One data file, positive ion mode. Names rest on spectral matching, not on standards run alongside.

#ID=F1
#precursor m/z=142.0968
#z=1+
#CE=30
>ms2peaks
56.9428:51,
71.0608:999 (C3H7N2+ loss of C3H5NO),
72.0448:678 (C3H6NO+ loss of C3H6N2),
72.9375:57,
90.9480:59,
113.9635:242,
118.9670:157,
131.9739:136,
142.0968:364 (C6H12N3O+ (precursor))
Ion formula C6H12N3O+; adduct and structure open. Confidence 0.97. Retention 13.2 min.

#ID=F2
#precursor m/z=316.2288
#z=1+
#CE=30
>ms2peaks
55.0548:51 (C4H7+),
67.0547:71 (C5H7+),
69.0703:127 (C5H9+),
76.0219:94 (C2H6NS+),
81.0702:114 (C6H9+),
83.0858:91 (C6H11+),
86.9901:46 (C3H3OS+),
87.0265:126 (C4H7S+),
95.0856:143 (C7H11+),
97.1013:78 (C7H13+),
101.0420:75 (C5H9S+),
109.1011:87 (C8H13+),
212.2363:355 (C14H30N+),
213.2399:44,
227.1817:51 (C14H27S+ loss of C3H7NO2),
270.2236:191 (C16H32NS+ loss of CH2O2),
299.2025:195 (C17H31O2S+ loss of NH3),
316.2289:999 (C17H34NO2S+ (precursor))
Likely formula C17H33NO2S ([M+H]+, ion C17H34NO2S+). Class: Carboxylic acids and derivatives. Confidence 0.97. Retention 13.2 min.
Candidates for C17H33NO2S [M+H]+, with the chance of each: 2-tridecyl-1,3-thiazolidine-4-carboxylic acid, CCCCCCCCCCCCCC1NC(C(=O)O)CS1 0.42; other 0.58

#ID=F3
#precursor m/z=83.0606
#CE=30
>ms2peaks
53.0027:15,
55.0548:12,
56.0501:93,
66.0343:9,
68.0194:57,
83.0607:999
Unknown. Retention 13.3 min.

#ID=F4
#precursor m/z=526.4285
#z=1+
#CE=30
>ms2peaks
89.0599:999,
133.0854:691,
177.1114:205,
327.1997:498 (C14H31O8+),
328.2029:57
Likely formula C27H56O8 ([M+NH4]+, ion C27H60NO8+). Confidence 0.99. Retention 13.4 min.
Candidates for C27H56O8 [M+NH4]+, with the chance of each: CCCCCCCCCCCCCOCCOCCOCCOCCOCCOCCOCCO 0.19; CCCCCCCCCCCC(C)OCCOCCOCCOCCOCCOCCOCCO (in silico) 0.10; other 0.71

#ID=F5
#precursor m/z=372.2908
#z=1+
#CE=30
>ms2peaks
55.0549:44 (C4H7+),
57.0705:50 (C4H9+),
67.0547:59 (C5H7+),
69.0703:100 (C5H9+),
73.0288:57 (C3H5O2+),
76.0219:81 (C2H6NS+),
81.0702:110 (C6H9+),
83.0858:116 (C6H11+),
87.0266:112 (C4H7S+),
95.0856:133 (C7H11+),
97.1013:93 (C7H13+),
101.0420:53 (C5H9S+),
109.1010:70 (C8H13+),
268.2984:298 (C18H38N+),
283.2441:51 (C18H35S+ loss of C3H7NO2),
326.2858:163,
355.2647:80 (C21H39O2S+ loss of NH3),
372.2912:999 (C21H42NO2S+ (precursor))
Likely formula C21H41NO2S ([M+H]+, ion C21H42NO2S+). Class: Carboxylic acids and derivatives. Confidence 0.92. Retention 13.4 min.
Candidates for C21H41NO2S [M+H]+, with the chance of each: CCCCCCCCCCCCCCCCCC1NC(C(=O)O)CS1 (in silico) 0.20; other 0.80

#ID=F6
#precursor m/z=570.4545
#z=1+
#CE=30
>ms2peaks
87.0442:42 (C4H7O2+),
89.0599:999 (C4H9O2+),
133.0854:659 (C6H13O3+),
177.1113:233 (C8H17O4+),
371.2256:381 (C16H35O9+)
Likely formula C29H60O9 ([M+NH4]+, ion C29H64NO9+). Class: Organooxygen compounds. Confidence 0.96. Retention 13.4 min.
Candidates for C29H60O9 [M+NH4]+, with the chance of each: CCCCCCCCCCCC(C)OCCOCCOCCOCCOCCOCCOCCOCCO 0.26; CCCCCCCCCCCCCOCCOCCOCCOCCOCCOCCOCCOCCO 0.14; CCCCCCCCCCC(CC)OCCOCCOCCOCCOCCOCCOCCOCCO (in silico) 0.04; CCCCCCC(CCCCCC)OCCOCCOCCOCCOCCOCCOCCOCCO (in silico) 0.03; other 0.53

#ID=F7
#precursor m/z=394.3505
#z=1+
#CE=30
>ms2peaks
89.0599:797,
107.0702:78 (C4H11O3+),
133.0854:372,
151.0959:62 (C6H15O4+),
177.1114:65,
195.1219:999 (C8H19O5+),
196.1253:67
Likely formula C21H44O5 ([M+NH4]+, ion C21H48NO5+). Confidence 0.98. Retention 13.4 min.
Candidates for C21H44O5 [M+NH4]+, with the chance of each: 2-[2-[2-(2-tridecoxyethoxy)ethoxy]ethoxy]ethanol, CCCCCCCCCCCCCOCCOCCOCCOCCO 0.13; 2-[2-[2-(2-tridecan-7-yloxyethoxy)ethoxy]ethoxy]ethanol, CCCCCCC(CCCCCC)OCCOCCOCCOCCO 0.06; CCCCCCCCCCCC(C)OCCOCCOCCOCCO (in silico) 0.04; other 0.77

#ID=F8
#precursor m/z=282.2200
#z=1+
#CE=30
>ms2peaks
134.0958:39 (C9H12N+),
210.1266:6 (C15H16N+ loss of C5H12),
211.1344:25 (C15H17N+•),
282.2202:999 (C20H28N+ (precursor))
Ion formula C20H28N+; adduct and structure open. Confidence 0.99. Retention 13.4 min.

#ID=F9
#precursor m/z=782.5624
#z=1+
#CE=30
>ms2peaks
86.0967:276 (C5H12N+),
95.0857:40 (C7H11+),
124.9995:43,
146.9811:487 (C2H5NaO4P+),
184.0726:999,
577.5159:74 (C35H70NaO4+),
599.4971:157,
600.5013:41,
723.4883:171,
724.4939:44,
782.5619:318 (C42H82NNaO8P+ (precursor))
Ion formula C42H82NNaO8P+; adduct and structure open. Class: Glycerophospholipids. Confidence 0.95. Retention 13.4 min.

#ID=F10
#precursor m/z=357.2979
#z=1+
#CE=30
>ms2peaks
57.0704:269 (C4H9+),
67.0547:247 (C5H7+),
69.0704:336 (C5H9+),
81.0702:500 (C6H9+),
83.0859:451 (C6H11+),
95.0856:516 (C7H11+),
97.1013:317 (C7H13+),
107.0856:178 (C8H11+),
109.1010:350 (C8H13+),
121.1008:647 (C9H13+),
123.1161:207 (C9H15+),
135.1163:524 (C10H15+),
149.1318:327 (C11H17+),
184.0724:625,
247.2409:812 (C18H31+),
264.2674:345,
265.2511:999,
339.2881:688 (C21H39O3+ loss of H2O)
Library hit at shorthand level: MG 18:1 | C21H40O4 | [M+H]+. The chain is known only by its carbons and double bonds. (monoacylglycerol). Retention 13.4 min.

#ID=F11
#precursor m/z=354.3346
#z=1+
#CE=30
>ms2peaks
57.0705:559 (C4H9+),
67.0547:267 (C5H7+),
69.0703:647 (C5H9+),
71.0860:533 (C5H11+),
81.0702:542 (C6H9+),
83.0858:902 (C6H11+),
85.1015:224 (C6H13+),
95.0856:535 (C7H11+),
97.1012:999 (C7H13+),
109.1011:343 (C8H13+),
111.1167:510 (C8H15+),
123.1165:227 (C9H15+),
125.1323:235 (C9H17+),
141.1267:205 (C9H17O+),
309.3138:192 (C21H41O+ loss of CH3NO),
319.2979:396 (C22H39O+ loss of H2O + NH3),
337.3076:211,
354.3342:660 (C22H44NO2+ (precursor))
Ion formula C22H44NO2+; adduct and structure open. Confidence 1.00. Retention 13.4 min.

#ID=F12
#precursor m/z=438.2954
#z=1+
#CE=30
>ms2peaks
84.0810:71 (C5H10N+),
136.0611:50,
155.0097:78 (C3H8O5P+),
266.2828:999 (C18H36N+),
267.2863:156,
284.2932:423,
285.2968:64,
364.2590:72,
420.2851:210 (C21H43NO5P+ loss of H2O),
421.2888:47,
438.2957:427 (C21H45NO6P+ (precursor))
[M+H]+ of LPE O-16:1, C21H44NO6P; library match, given at the level the spectrum supports. Class: ether lysophosphatidylethanolamine. Retention 13.5 min.

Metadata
Organism: Homo sapiens
This injection: treatment: nicotinamide 10 mM for 6 h, then pyruvate deprivation; time: 72 h pyruvate deprivation; method: positive mode, HSS T3 reversed phase; strain: RKO; material: colorectal cancer cells; genotype: wild-type
Study: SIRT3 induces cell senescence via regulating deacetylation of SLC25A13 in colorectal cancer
